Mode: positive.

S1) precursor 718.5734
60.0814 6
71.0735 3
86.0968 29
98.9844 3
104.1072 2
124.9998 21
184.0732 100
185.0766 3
Main product ions: 184.0732 C5H15NO4P+, 124.9998 C2H6O4P+, 86.0968 C5H12N+, 60.0814 C3H10N+. Level 3: PC O-32:1 | C40H80NO7P | [M+H]+. Retention time: 4.5 min.

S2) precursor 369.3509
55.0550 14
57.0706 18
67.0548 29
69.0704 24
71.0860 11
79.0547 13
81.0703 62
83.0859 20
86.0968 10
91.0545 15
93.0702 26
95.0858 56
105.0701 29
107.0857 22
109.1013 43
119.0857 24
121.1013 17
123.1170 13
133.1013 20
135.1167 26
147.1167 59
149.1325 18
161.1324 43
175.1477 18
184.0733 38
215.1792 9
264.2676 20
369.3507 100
Assigned ions: 147.1167 C11H15+, 109.1013 C8H13+, 95.0858 C7H11+, 81.0703 C6H9+. Level 4: C27H45+. Retention time: 4.3 min.

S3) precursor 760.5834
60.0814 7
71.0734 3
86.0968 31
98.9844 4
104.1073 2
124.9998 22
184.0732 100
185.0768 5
Main product ions: 184.0732 C5H15NO4P+, 124.9998 C2H6O4P+, 86.0968 C5H12N+, 60.0814 C3H10N+. [M+H]+ of PC 34:1, C42H82NO8P (rule-based lipid annotation). Retention time: 4.5 min.

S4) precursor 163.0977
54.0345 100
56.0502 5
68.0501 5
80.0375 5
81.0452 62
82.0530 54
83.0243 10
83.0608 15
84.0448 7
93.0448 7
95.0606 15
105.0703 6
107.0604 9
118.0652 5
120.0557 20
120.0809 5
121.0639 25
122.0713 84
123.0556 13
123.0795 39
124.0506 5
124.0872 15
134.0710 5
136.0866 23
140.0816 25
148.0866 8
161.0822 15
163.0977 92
Fragments: 122.0713 C6H8N3+, 54.0345 C3H4N+. Ion formula C8H11N4+; adduct and structure open. Estimated probability 1.00. Retention time: 4.3 min.

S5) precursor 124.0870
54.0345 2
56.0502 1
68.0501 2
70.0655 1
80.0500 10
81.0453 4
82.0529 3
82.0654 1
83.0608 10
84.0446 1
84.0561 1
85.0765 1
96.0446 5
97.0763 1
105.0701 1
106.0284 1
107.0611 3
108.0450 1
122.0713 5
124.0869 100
Fragments: 107.0611 C6H7N2+, 83.0608 C4H7N2+, 81.0453 C4H5N2+, 80.0500 C5H6N+, 68.0501 C4H6N+, 54.0345 C3H4N+. Ion formula C6H10N3+; adduct and structure open. Class: Diazines. Estimated probability 1.00. Retention time: 4.4 min.

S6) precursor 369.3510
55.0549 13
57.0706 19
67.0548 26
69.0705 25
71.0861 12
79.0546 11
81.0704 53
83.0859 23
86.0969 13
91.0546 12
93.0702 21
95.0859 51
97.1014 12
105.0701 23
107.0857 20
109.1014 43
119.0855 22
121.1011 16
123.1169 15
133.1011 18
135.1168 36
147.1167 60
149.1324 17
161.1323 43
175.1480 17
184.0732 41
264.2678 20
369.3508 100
Peaks explained: 161.1323 C12H17+, 147.1167 C11H15+, 95.0859 C7H11+, 81.0704 C6H9+. Level 4: C27H45+. Retention time: 4.5 min.

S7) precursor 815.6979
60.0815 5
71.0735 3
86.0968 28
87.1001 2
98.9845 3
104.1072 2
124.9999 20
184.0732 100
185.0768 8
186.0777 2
Assigned ions: 184.0732 C5H15NO4P+, 124.9999 C2H6O4P+, 86.0968 C5H12N+. SM 42:1;O2, C47H95N2O6P, [M+H]+; sphingomyelin by its class-specific fragments. Retention time: 4.4 min.

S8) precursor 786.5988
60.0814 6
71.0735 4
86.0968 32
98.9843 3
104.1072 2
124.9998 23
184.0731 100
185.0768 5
Main product ions: 184.0731 C5H15NO4P+, 124.9998 C2H6O4P+, 86.0968 C5H12N+, 60.0814 C3H10N+. phosphatidylcholine; PC 36:2; C44H84NO8P; [M+H]+. Retention time: 4.3 min.

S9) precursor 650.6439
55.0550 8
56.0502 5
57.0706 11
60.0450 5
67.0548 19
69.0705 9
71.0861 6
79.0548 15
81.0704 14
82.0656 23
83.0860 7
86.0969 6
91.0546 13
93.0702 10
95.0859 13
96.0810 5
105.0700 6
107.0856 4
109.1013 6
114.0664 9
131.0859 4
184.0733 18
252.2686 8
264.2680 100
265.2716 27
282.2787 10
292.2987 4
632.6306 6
Fragments: 264.2680 C18H34N+, 82.0656 C5H8N+. Head-group and chain ions give ceramide: Cer 18:1;O2/24:0, C42H83NO3, [M+H]+. Retention time: 4.5 min.

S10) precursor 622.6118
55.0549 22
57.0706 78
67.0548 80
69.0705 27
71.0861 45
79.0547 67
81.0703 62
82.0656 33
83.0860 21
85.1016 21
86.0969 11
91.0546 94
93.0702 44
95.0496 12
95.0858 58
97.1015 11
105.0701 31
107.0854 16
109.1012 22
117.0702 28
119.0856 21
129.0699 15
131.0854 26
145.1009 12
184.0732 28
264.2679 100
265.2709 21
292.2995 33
[M+H]+ of Cer 40:1;O2, C40H79NO3 (rule-based lipid annotation). Sum composition; the individual chains are not resolved. Retention time: 4.4 min.

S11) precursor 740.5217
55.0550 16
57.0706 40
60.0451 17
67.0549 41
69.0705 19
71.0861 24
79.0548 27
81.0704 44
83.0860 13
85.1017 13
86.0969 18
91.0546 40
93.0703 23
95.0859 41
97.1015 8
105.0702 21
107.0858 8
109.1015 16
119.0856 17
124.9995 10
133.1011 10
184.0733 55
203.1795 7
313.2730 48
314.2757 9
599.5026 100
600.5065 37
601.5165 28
Fragment formulas: 599.5026 C39H67O4+, 184.0733 C5H15NO4P+. Ion formula C41H75NO8P+; adduct and structure open. Estimated probability 1.00. Retention time: 4.4 min.

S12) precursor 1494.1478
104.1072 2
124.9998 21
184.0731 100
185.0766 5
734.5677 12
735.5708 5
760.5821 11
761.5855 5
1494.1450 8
Not annotated. Retention time: 4.3 min.

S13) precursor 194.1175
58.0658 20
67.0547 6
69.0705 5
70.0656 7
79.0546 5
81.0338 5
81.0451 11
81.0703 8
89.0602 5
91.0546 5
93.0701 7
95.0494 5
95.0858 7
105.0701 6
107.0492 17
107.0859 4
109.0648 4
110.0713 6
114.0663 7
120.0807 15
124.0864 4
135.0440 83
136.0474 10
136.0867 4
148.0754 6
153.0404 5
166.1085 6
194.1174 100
Fragments: 135.0440 C8H7O2+, 120.0807 C8H10N+, 107.0492 C7H7O+, 95.0858 C7H11+, 81.0703 C6H9+, 58.0658 C3H8N+. Ion formula C11H16NO2+; adduct and structure open. Estimated probability 0.98. Retention time: 4.4 min.

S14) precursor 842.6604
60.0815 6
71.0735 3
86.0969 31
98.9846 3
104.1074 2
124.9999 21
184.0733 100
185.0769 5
Fragments: 184.0733 C5H15NO4P+, 124.9999 C2H6O4P+, 86.0969 C5H12N+, 60.0815 C3H10N+. Lipid: PC 40:2 (C48H92NO8P, [M+H]+). Retention time: 4.2 min.

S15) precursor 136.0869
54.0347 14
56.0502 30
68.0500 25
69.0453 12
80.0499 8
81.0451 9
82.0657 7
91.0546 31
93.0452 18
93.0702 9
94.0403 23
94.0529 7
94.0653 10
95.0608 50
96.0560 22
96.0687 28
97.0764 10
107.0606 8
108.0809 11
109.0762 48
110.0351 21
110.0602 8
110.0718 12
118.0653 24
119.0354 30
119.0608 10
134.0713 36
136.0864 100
Ion formula C7H10N3+; adduct and structure open. Estimated probability 0.93. Retention time: 4.5 min.

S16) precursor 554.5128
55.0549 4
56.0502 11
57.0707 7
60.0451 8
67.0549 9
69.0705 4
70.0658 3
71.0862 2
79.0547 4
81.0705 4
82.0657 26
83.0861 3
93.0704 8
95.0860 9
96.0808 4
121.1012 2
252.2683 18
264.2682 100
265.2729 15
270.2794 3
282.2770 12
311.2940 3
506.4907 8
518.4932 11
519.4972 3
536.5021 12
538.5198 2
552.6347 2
Fragment formulas: 264.2682 C18H34N+, 252.2683 C17H34N+, 82.0657 C5H8N+. Likely formula C34H67NO4 ([M+H]+, ion C34H68NO4+). Class: Sphingolipids. Estimated probability 0.98. Retention time: 4.2 min.

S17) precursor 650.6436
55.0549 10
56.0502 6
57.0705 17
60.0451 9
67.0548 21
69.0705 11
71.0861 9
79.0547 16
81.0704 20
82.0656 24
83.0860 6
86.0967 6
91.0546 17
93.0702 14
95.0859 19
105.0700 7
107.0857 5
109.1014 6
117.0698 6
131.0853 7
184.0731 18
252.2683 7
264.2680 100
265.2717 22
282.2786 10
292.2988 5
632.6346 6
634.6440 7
Head-group and chain ions give ceramide: Cer 18:1;O2/24:0, C42H83NO3, [M+H]+. Retention time: 4.3 min.

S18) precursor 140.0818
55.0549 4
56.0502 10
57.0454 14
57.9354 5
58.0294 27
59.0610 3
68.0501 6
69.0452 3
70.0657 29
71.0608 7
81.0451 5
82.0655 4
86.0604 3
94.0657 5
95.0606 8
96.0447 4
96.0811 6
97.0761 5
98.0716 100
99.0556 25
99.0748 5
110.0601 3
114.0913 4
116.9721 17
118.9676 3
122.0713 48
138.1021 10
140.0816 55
Assigned ions: 122.0713 C6H8N3+, 98.0716 C4H8N3+, 70.0657 C4H8N+, 58.0294 C2H4NO+. Ion formula C6H10N3O+; adduct and structure open. Estimated probability 0.99. Retention time: 4.3 min.

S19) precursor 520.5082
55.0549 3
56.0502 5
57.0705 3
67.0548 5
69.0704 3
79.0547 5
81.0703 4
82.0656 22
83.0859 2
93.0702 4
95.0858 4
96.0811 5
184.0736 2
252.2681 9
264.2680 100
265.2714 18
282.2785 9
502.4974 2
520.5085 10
ceramide; Cer 18:1;O2/16:0; C34H67NO3; [M+H-H2O]+. Retention time: 4.3 min.

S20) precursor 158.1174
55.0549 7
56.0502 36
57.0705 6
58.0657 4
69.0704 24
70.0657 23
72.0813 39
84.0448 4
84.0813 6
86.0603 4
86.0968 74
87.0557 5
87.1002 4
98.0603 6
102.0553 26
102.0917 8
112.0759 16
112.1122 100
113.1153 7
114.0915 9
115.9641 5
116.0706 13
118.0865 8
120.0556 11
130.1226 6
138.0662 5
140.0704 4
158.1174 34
Likely formula C8H15NO2 ([M+H]+, ion C8H16NO2+). Estimated probability 0.85. Retention time: 4.4 min.
Ranked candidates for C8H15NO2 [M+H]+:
  13% 2-(ethenylamino)-4-methylpentanoic acid, C=CNC(CC(C)C)C(=O)O
  4% 2-methyl-4-(2-methylpropyl)-1,3-oxazolidin-5-one, CC(C)CC1NC(C)OC1=O
  83% something else

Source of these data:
Organism or sample type: Mus musculus
Acquired on: Q Exactive Plus
Strain: C3H/HeJ
Method: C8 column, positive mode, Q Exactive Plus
Material: oesophagus
Time: 17 days after infection
Health: acute Chagas disease
Treatment: infected, vehicle (water)
Dataset: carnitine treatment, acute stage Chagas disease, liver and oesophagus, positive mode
